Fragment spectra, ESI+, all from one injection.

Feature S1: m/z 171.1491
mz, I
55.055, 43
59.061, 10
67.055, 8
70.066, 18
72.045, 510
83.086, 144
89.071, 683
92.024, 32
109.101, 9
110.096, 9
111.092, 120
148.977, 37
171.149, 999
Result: Likely formula C9H18N2O ([M+H]+, ion C9H19N2O+). (p = 0.92). Eluted at 7.4 min.
Ranked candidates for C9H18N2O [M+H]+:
- 3-Cyclohexyl-1,1-dimethylurea, CN(C)C(=O)NC1CCCCC1, p=28%
- none of these, p=72%

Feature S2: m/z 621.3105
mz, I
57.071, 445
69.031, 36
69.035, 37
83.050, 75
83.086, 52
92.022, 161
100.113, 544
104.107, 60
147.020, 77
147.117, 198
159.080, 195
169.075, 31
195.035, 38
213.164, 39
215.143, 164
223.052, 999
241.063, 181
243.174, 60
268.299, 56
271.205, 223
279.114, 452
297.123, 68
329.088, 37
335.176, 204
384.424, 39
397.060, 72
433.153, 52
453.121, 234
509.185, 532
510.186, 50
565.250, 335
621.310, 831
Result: Assigned ions: 279.114 C15H20O3P+, 223.052 C11H12O3P+, 57.071 C4H9+. Likely formula C33H50O7P2 ([M+H]+, ion C33H51O7P2+). (p = 0.97). Eluted at 7.3 min.
Ranked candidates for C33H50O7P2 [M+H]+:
- CC(C)(C)c1ccc(OP2OCC3(CO2)COP(=O)(Oc2ccc(C(C)(C)C)cc2C(C)(C)C)OC3)c(C(C)(C)C)c1, p=24%
- none of these, p=76%

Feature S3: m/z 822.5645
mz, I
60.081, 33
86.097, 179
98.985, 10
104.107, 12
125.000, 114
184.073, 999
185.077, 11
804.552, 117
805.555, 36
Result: Likely formula C46H80NO9P ([M+H]+, ion C46H81NO9P+). (p = 0.91). Eluted at 7.3 min.

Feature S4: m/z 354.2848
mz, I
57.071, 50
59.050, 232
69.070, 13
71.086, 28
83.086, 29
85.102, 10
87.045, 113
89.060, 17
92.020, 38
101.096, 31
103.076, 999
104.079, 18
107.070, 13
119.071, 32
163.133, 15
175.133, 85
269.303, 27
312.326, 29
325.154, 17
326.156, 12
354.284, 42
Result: Likely formula C17H36O6 ([M+NH4]+, ion C17H40NO6+). (p = 0.94). Eluted at 7.4 min.
Ranked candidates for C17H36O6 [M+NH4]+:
- CCCCOCCOCCOCOCCOCCOCCCC, p=42%
- none of these, p=58%

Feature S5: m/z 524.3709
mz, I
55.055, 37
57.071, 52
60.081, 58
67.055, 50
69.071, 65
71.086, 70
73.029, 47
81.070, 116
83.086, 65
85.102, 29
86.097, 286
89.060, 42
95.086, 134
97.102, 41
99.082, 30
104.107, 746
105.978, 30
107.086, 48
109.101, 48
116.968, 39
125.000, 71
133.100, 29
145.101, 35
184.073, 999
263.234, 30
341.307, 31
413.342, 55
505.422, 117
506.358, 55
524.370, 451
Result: Fragment formulas: 184.073 C5H15NO4P+, 125.000 C2H6O4P+, 104.107 C5H14NO+, 95.086 C7H11+, 86.097 C5H12N+, 81.070 C6H9+. [M+H]+ of LPC 18:0, C26H54NO7P (rule-based lipid annotation). Eluted at 7.3 min.

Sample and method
Organism: Homo sapiens
Acquired on: Q-Exactive MS
Study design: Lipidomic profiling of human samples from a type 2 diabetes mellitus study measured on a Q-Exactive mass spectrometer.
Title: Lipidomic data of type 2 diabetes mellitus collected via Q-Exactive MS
Tags: metabolomics
